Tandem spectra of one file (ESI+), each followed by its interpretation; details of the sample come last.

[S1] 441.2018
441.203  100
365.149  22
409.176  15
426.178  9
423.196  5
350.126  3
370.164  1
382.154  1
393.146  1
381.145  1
C24H29N2O6+; most likely C24H28N2O6 as [M+H]+. No structure assigned. Estimated probability 0.95. tR 4.1 min.
Assigned peaks: 350.126 C20H18N2O4+• | 365.149 C21H21N2O4+ | 370.164 C21H24NO5+ | 381.145 C21H21N2O5+ | 393.146 C22H21N2O5+ | 409.176 C23H25N2O5+ | 426.178 C23H26N2O6+• | 441.203 C24H29N2O6+ (precursor)

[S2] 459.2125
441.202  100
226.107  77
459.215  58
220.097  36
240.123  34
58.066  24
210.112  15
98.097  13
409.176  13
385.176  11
C24H31N2O7+; most likely C24H30N2O7 as [M+H]+. No structure assigned. Estimated probability 0.90. tR 4.2 min.
Assigned peaks: 58.066 C3H8N+ | 98.097 C6H12N+ | 210.112 C11H16NO3+ | 220.097 C12H14NO3+ | 226.107 C11H16NO4+ | 240.123 C12H18NO4+ | 385.176 C21H25N2O5+ | 409.176 C23H25N2O5+ | 441.202 C24H29N2O6+ | 459.215 C24H31N2O7+ (precursor)

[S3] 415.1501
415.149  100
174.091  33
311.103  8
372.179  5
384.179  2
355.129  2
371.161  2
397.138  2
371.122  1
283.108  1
Best formula C21H22N2O7 as [M+H]+; not identified further. tR 4.3 min.
Assigned peaks: 174.091 C11H12NO+ | 311.103 C17H15N2O4+ | 355.129 C19H19N2O5+ | 371.161 C20H23N2O5+ | 397.138 C21H21N2O6+ | 415.149 C21H23N2O7+ (precursor)

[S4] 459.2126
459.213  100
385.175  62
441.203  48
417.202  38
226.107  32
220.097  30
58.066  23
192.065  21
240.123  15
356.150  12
C24H31N2O7+; most likely C24H30N2O7 as [M+H]+. No structure assigned. Estimated probability 0.87. tR 4.5 min.
Assigned peaks: 58.066 C3H8N+ | 192.065 C10H10NO3+ | 220.097 C12H14NO3+ | 226.107 C11H16NO4+ | 240.123 C12H18NO4+ | 356.150 C20H22NO5+ | 385.175 C21H25N2O5+ | 417.202 C22H29N2O6+ | 441.203 C24H29N2O6+ | 459.213 C24H31N2O7+ (precursor)

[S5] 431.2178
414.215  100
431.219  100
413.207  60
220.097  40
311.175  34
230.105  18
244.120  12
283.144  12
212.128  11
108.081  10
C23H31N2O6+; most likely C23H30N2O6 as [M+H]+. No structure assigned. Estimated probability 0.98. tR 4.3 min.
Assigned peaks: 108.081 C7H10N+ | 212.128 C11H18NO3+ | 220.097 C12H14NO3+ | 230.105 C13H14N2O2+• | 244.120 C14H16N2O2+• | 283.144 C17H19N2O2+ | 311.175 C19H23N2O2+ | 413.207 C23H29N2O5+ | 414.215 C23H30N2O5+• | 431.219 C23H31N2O6+ (precursor)

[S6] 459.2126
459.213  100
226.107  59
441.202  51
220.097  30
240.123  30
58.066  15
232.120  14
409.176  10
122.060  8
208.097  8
C24H31N2O7+; most likely C24H30N2O7 as [M+H]+. No structure assigned. Estimated probability 0.90. tR 4.4 min.
Assigned peaks: 58.066 C3H8N+ | 122.060 C7H8NO+ | 208.097 C11H14NO3+ | 220.097 C12H14NO3+ | 226.107 C11H16NO4+ | 232.120 C13H16N2O2+• | 240.123 C12H18NO4+ | 409.176 C23H25N2O5+ | 441.202 C24H29N2O6+ | 459.213 C24H31N2O7+ (precursor)

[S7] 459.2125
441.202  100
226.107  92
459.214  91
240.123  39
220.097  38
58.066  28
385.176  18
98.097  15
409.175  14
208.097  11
C24H31N2O7+; most likely C24H30N2O7 as [M+H]+. No structure assigned. Estimated probability 0.90. tR 4.3 min.
Assigned peaks: 58.066 C3H8N+ | 98.097 C6H12N+ | 208.097 C11H14NO3+ | 220.097 C12H14NO3+ | 226.107 C11H16NO4+ | 240.123 C12H18NO4+ | 385.176 C21H25N2O5+ | 409.175 C23H25N2O5+ | 441.202 C24H29N2O6+ | 459.214 C24H31N2O7+ (precursor)

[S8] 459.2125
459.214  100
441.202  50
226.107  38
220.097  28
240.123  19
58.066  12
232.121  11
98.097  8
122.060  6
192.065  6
C24H31N2O7+; most likely C24H30N2O7 as [M+H]+. No structure assigned. Estimated probability 0.90. tR 4.3 min.
Assigned peaks: 58.066 C3H8N+ | 98.097 C6H12N+ | 122.060 C7H8NO+ | 192.065 C10H10NO3+ | 220.097 C12H14NO3+ | 226.107 C11H16NO4+ | 232.121 C13H16N2O2+• | 240.123 C12H18NO4+ | 441.202 C24H29N2O6+ | 459.214 C24H31N2O7+ (precursor)

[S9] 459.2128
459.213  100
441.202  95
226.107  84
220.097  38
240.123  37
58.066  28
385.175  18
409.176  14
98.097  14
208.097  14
C24H31N2O7+; most likely C24H30N2O7 as [M+H]+. No structure assigned. Estimated probability 0.90. tR 4.3 min.
Assigned peaks: 58.066 C3H8N+ | 98.097 C6H12N+ | 208.097 C11H14NO3+ | 220.097 C12H14NO3+ | 226.107 C11H16NO4+ | 240.123 C12H18NO4+ | 385.175 C21H25N2O5+ | 409.176 C23H25N2O5+ | 441.202 C24H29N2O6+ | 459.213 C24H31N2O7+ (precursor)

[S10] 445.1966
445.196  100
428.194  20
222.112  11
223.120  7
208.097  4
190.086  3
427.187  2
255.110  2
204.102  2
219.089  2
C23H29N2O7+; most likely C23H28N2O7 as [M+H]+. No structure assigned. Estimated probability 0.98. tR 4.4 min.
Structure candidates for C23H28N2O7 [M+H]+, most likely first: COC(=O)C1=COC(C)C2C[N+]3([O-])CCC4(C(=O)Nc5cc(OC)c(OC)cc54)C3CC12 (0.20) | COC(=O)C1=COC(C)C2CN3CCC4(C(=O)N(O)c5cc(OC)c(OC)cc54)C3CC12 (0.04) | none of these (0.76)
Assigned peaks: 190.086 C11H12NO2+ | 204.102 C12H14NO2+ | 208.097 C11H14NO3+ | 222.112 C12H16NO3+ | 223.120 C12H17NO3+• | 255.110 C12H17NO5+• | 427.187 C23H27N2O6+ | 428.194 C23H28N2O6+• | 445.196 C23H29N2O7+ (precursor)

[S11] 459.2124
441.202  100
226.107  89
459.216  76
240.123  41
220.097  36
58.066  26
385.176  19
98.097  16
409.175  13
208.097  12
C24H31N2O7+; most likely C24H30N2O7 as [M+H]+. No structure assigned. Estimated probability 0.90. tR 4.2 min.
Assigned peaks: 58.066 C3H8N+ | 98.097 C6H12N+ | 208.097 C11H14NO3+ | 220.097 C12H14NO3+ | 226.107 C11H16NO4+ | 240.123 C12H18NO4+ | 385.176 C21H25N2O5+ | 409.175 C23H25N2O5+ | 441.202 C24H29N2O6+ | 459.216 C24H31N2O7+ (precursor)

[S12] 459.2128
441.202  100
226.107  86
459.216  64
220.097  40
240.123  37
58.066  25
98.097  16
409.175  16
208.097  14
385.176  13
C24H31N2O7+; most likely C24H30N2O7 as [M+H]+. No structure assigned. Estimated probability 0.90. tR 4.2 min.
Assigned peaks: 58.066 C3H8N+ | 98.097 C6H12N+ | 208.097 C11H14NO3+ | 220.097 C12H14NO3+ | 226.107 C11H16NO4+ | 240.123 C12H18NO4+ | 385.176 C21H25N2O5+ | 409.175 C23H25N2O5+ | 441.202 C24H29N2O6+ | 459.216 C24H31N2O7+ (precursor)

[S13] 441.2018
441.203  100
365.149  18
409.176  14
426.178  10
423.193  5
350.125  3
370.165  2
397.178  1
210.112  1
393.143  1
Ion formula C24H29N2O6+; adduct and structure open. Estimated probability 1.00. tR 4.2 min.
Assigned peaks: 210.112 C11H16NO3+ | 350.125 C20H18N2O4+• | 365.149 C21H21N2O4+ | 370.165 C21H24NO5+ | 393.143 C22H21N2O5+ | 397.178 C22H25N2O5+ | 409.176 C23H25N2O5+ | 423.193 C24H27N2O5+ | 426.178 C23H26N2O6+• | 441.203 C24H29N2O6+ (precursor)

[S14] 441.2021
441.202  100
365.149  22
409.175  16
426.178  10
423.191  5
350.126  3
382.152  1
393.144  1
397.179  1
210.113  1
Ion formula C24H29N2O6+; adduct and structure open. Estimated probability 1.00. tR 4.4 min.
Assigned peaks: 350.126 C20H18N2O4+• | 365.149 C21H21N2O4+ | 393.144 C22H21N2O5+ | 409.175 C23H25N2O5+ | 423.191 C24H27N2O5+ | 426.178 C23H26N2O6+• | 441.202 C24H29N2O6+ (precursor)

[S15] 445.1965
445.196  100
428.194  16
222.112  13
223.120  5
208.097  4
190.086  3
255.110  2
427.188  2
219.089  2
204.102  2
C23H29N2O7+; most likely C23H28N2O7 as [M+H]+. No structure assigned. Estimated probability 0.98. tR 4.4 min.
Structure candidates for C23H28N2O7 [M+H]+, most likely first: COC(=O)C1=COC(C)C2C[N+]3([O-])CCC4(C(=O)Nc5cc(OC)c(OC)cc54)C3CC12 (0.20) | COC(=O)C1=COC(C)C2CN3CCC4(C(=O)N(O)c5cc(OC)c(OC)cc54)C3CC12 (0.04) | none of these (0.76)
Assigned peaks: 190.086 C11H12NO2+ | 204.102 C12H14NO2+ | 208.097 C11H14NO3+ | 219.089 C12H13NO3+• | 222.112 C12H16NO3+ | 223.120 C12H17NO3+• | 255.110 C12H17NO5+• | 427.188 C23H27N2O6+ | 428.194 C23H28N2O6+• | 445.196 C23H29N2O7+ (precursor)

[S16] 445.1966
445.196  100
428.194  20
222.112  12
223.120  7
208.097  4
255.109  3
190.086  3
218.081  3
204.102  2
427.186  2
C23H29N2O7+; most likely C23H28N2O7 as [M+H]+. No structure assigned. Estimated probability 0.98. tR 4.5 min.
Structure candidates for C23H28N2O7 [M+H]+, most likely first: COC(=O)C1=COC(C)C2C[N+]3([O-])CCC4(C(=O)Nc5cc(OC)c(OC)cc54)C3CC12 (0.20) | COC(=O)C1=COC(C)C2CN3CCC4(C(=O)N(O)c5cc(OC)c(OC)cc54)C3CC12 (0.04) | none of these (0.76)
Assigned peaks: 190.086 C11H12NO2+ | 204.102 C12H14NO2+ | 208.097 C11H14NO3+ | 218.081 C12H12NO3+ | 222.112 C12H16NO3+ | 223.120 C12H17NO3+• | 255.109 C12H17NO5+• | 427.186 C23H27N2O6+ | 428.194 C23H28N2O6+• | 445.196 C23H29N2O7+ (precursor)

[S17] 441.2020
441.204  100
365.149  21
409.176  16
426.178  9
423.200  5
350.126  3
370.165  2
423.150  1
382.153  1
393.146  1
C24H29N2O6+; most likely C24H28N2O6 as [M+H]+. No structure assigned. Estimated probability 0.95. tR 4.1 min.
Assigned peaks: 350.126 C20H18N2O4+• | 365.149 C21H21N2O4+ | 370.165 C21H24NO5+ | 393.146 C22H21N2O5+ | 409.176 C23H25N2O5+ | 426.178 C23H26N2O6+• | 441.204 C24H29N2O6+ (precursor)

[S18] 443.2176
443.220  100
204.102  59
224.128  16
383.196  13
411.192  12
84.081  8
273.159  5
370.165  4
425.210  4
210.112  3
Ion formula C24H31N2O6+; adduct and structure open. Estimated probability 1.00. tR 4.4 min.
Assigned peaks: 84.081 C5H10N+ | 204.102 C12H14NO2+ | 210.112 C11H16NO3+ | 224.128 C12H18NO3+ | 273.159 C16H21N2O2+ | 370.165 C21H24NO5+ | 383.196 C22H27N2O4+ | 411.192 C23H27N2O5+ | 443.220 C24H31N2O6+ (precursor)

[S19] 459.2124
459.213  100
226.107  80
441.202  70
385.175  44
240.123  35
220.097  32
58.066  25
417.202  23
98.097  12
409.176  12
C24H31N2O7+; most likely C24H30N2O7 as [M+H]+. No structure assigned. Estimated probability 0.90. tR 4.4 min.
Assigned peaks: 58.066 C3H8N+ | 98.097 C6H12N+ | 220.097 C12H14NO3+ | 226.107 C11H16NO4+ | 240.123 C12H18NO4+ | 385.175 C21H25N2O5+ | 409.176 C23H25N2O5+ | 417.202 C22H29N2O6+ | 441.202 C24H29N2O6+ | 459.213 C24H31N2O7+ (precursor)

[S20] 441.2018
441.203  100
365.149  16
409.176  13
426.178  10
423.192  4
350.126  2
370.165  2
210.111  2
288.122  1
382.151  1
C24H29N2O6+; most likely C24H28N2O6 as [M+H]+. No structure assigned. Estimated probability 0.95. tR 4.2 min.
Assigned peaks: 288.122 C16H18NO4+ | 350.126 C20H18N2O4+• | 365.149 C21H21N2O4+ | 370.165 C21H24NO5+ | 409.176 C23H25N2O5+ | 423.192 C24H27N2O5+ | 426.178 C23H26N2O6+• | 441.203 C24H29N2O6+ (precursor)

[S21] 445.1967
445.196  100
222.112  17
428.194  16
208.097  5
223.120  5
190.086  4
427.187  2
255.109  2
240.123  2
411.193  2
C23H29N2O7+; most likely C23H28N2O7 as [M+H]+. No structure assigned. Estimated probability 0.98. tR 4.4 min.
Structure candidates for C23H28N2O7 [M+H]+, most likely first: COC(=O)C1=COC(C)C2C[N+]3([O-])CCC4(C(=O)Nc5cc(OC)c(OC)cc54)C3CC12 (0.20) | COC(=O)C1=COC(C)C2CN3CCC4(C(=O)N(O)c5cc(OC)c(OC)cc54)C3CC12 (0.04) | none of these (0.76)
Assigned peaks: 190.086 C11H12NO2+ | 208.097 C11H14NO3+ | 222.112 C12H16NO3+ | 223.120 C12H17NO3+• | 240.123 C12H18NO4+ | 255.109 C12H17NO5+• | 427.187 C23H27N2O6+ | 428.194 C23H28N2O6+• | 445.196 C23H29N2O7+ (precursor)

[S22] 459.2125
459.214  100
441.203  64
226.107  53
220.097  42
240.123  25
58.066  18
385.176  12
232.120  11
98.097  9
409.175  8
C24H31N2O7+; most likely C24H30N2O7 as [M+H]+. No structure assigned. Estimated probability 0.90. tR 4.3 min.
Assigned peaks: 58.066 C3H8N+ | 98.097 C6H12N+ | 220.097 C12H14NO3+ | 226.107 C11H16NO4+ | 232.120 C13H16N2O2+• | 240.123 C12H18NO4+ | 385.176 C21H25N2O5+ | 409.175 C23H25N2O5+ | 441.203 C24H29N2O6+ | 459.214 C24H31N2O7+ (precursor)

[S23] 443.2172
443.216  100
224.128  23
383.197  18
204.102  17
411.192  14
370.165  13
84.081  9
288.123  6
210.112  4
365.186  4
Ion formula C24H31N2O6+; adduct and structure open. Estimated probability 1.00. tR 4.3 min.
Assigned peaks: 84.081 C5H10N+ | 204.102 C12H14NO2+ | 210.112 C11H16NO3+ | 224.128 C12H18NO3+ | 288.123 C16H18NO4+ | 365.186 C22H25N2O3+ | 370.165 C21H24NO5+ | 383.197 C22H27N2O4+ | 411.192 C23H27N2O5+ | 443.216 C24H31N2O6+ (precursor)

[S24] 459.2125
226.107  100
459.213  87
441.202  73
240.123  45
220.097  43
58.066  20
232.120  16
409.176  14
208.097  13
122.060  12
C24H31N2O7+; most likely C24H30N2O7 as [M+H]+. No structure assigned. Estimated probability 0.90. tR 4.4 min.
Assigned peaks: 58.066 C3H8N+ | 122.060 C7H8NO+ | 208.097 C11H14NO3+ | 220.097 C12H14NO3+ | 226.107 C11H16NO4+ | 232.120 C13H16N2O2+• | 240.123 C12H18NO4+ | 409.176 C23H25N2O5+ | 441.202 C24H29N2O6+ | 459.213 C24H31N2O7+ (precursor)

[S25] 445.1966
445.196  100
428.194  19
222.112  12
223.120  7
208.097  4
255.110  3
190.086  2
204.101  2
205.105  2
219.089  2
C23H29N2O7+; most likely C23H28N2O7 as [M+H]+. No structure assigned. Estimated probability 0.98. tR 4.5 min.
Structure candidates for C23H28N2O7 [M+H]+, most likely first: COC(=O)C1=COC(C)C2C[N+]3([O-])CCC4(C(=O)Nc5cc(OC)c(OC)cc54)C3CC12 (0.20) | COC(=O)C1=COC(C)C2CN3CCC4(C(=O)N(O)c5cc(OC)c(OC)cc54)C3CC12 (0.04) | none of these (0.76)
Assigned peaks: 190.086 C11H12NO2+ | 204.101 C12H14NO2+ | 208.097 C11H14NO3+ | 222.112 C12H16NO3+ | 223.120 C12H17NO3+• | 255.110 C12H17NO5+• | 428.194 C23H28N2O6+• | 445.196 C23H29N2O7+ (precursor)

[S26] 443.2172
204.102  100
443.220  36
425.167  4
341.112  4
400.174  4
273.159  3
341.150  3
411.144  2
Ion formula C24H31N2O6+; adduct and structure open. Estimated probability 1.00. tR 4.4 min.
Assigned peaks: 204.102 C12H14NO2+ | 341.112 C18H17N2O5+ | 400.174 C22H26NO6+ | 443.220 C24H31N2O6+ (precursor)

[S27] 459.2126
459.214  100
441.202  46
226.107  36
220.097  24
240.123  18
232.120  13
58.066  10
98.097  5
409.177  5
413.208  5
C24H31N2O7+; most likely C24H30N2O7 as [M+H]+. No structure assigned. Estimated probability 0.89. tR 4.4 min.
Assigned peaks: 58.066 C3H8N+ | 98.097 C6H12N+ | 220.097 C12H14NO3+ | 226.107 C11H16NO4+ | 232.120 C13H16N2O2+• | 240.123 C12H18NO4+ | 409.177 C23H25N2O5+ | 413.208 C23H29N2O5+ | 441.202 C24H29N2O6+ | 459.214 C24H31N2O7+ (precursor)

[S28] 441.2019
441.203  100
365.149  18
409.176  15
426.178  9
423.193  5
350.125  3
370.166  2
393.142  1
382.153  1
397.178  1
Ion formula C24H29N2O6+; adduct and structure open. Estimated probability 1.00. tR 4.2 min.
Assigned peaks: 350.125 C20H18N2O4+• | 365.149 C21H21N2O4+ | 370.166 C21H24NO5+ | 397.178 C22H25N2O5+ | 409.176 C23H25N2O5+ | 423.193 C24H27N2O5+ | 426.178 C23H26N2O6+• | 441.203 C24H29N2O6+ (precursor)

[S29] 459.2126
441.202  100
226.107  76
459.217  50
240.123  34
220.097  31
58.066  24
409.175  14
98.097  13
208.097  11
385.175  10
C24H31N2O7+; most likely C24H30N2O7 as [M+H]+. No structure assigned. Estimated probability 0.90. tR 4.2 min.
Assigned peaks: 58.066 C3H8N+ | 98.097 C6H12N+ | 208.097 C11H14NO3+ | 220.097 C12H14NO3+ | 226.107 C11H16NO4+ | 240.123 C12H18NO4+ | 385.175 C21H25N2O5+ | 409.175 C23H25N2O5+ | 441.202 C24H29N2O6+ | 459.217 C24H31N2O7+ (precursor)

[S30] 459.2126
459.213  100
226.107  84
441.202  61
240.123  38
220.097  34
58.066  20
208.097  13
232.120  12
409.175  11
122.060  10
C24H31N2O7+; most likely C24H30N2O7 as [M+H]+. No structure assigned. Estimated probability 0.90. tR 4.4 min.
Assigned peaks: 58.066 C3H8N+ | 122.060 C7H8NO+ | 208.097 C11H14NO3+ | 220.097 C12H14NO3+ | 226.107 C11H16NO4+ | 232.120 C13H16N2O2+• | 240.123 C12H18NO4+ | 409.175 C23H25N2O5+ | 441.202 C24H29N2O6+ | 459.213 C24H31N2O7+ (precursor)

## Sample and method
Sample origin: Ochrosia elliptica
Acquired on: Orbitrap Fusion
Sample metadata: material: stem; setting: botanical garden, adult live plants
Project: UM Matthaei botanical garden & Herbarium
